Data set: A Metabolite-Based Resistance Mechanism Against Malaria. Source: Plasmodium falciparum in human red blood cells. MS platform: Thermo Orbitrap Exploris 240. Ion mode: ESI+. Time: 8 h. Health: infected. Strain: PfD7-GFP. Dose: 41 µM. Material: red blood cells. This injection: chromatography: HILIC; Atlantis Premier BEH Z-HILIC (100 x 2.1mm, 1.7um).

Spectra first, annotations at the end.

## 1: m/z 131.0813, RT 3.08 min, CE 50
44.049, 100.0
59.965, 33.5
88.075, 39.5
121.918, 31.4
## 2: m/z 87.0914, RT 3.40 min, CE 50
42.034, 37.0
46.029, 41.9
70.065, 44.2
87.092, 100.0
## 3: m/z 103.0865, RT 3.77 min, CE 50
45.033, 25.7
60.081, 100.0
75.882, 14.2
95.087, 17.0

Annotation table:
1 (131.0813): Likely formula C5H10N2O2 ([M+H]+, ion C5H11N2O2+).
Peak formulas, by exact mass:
  44.049: C2H6N+ (loss of C3H5NO2)
  88.075: C4H10NO+ (loss of HNCO)
2 (87.0914): Likely formula C4H10N2 ([M+H]+, ion C4H11N2+).
Peak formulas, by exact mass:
  42.034: C2H4N+ (loss of C2H7N)
  70.065: C4H8N+ (loss of NH3)
  87.092: C4H11N2+ precursor
Ranked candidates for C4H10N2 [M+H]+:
  N'-ethylethene-1,2-diamine, CCNC=CN (0.08)
  Piperazine, C1CNCCN1 (0.08)
  N'-ethylethanimidamide, CCN=C(C)N (0.04)
  not listed (0.80)
3 (103.0865): Likely formula C4H10N2O ([M+H]+, ion C4H11N2O+).
Peak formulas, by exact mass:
  45.033: C2H5O+ (loss of C2H6N2)
  60.081: C3H10N+ (loss of HNCO)
Ranked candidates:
  propylurea, CCCNC(N)=O as [M+H]+ (0.15)
  carbamoyl(trimethyl)azanium, C[N+](C)(C)C(N)=O as [M]+ (0.06)
  not listed (0.79)
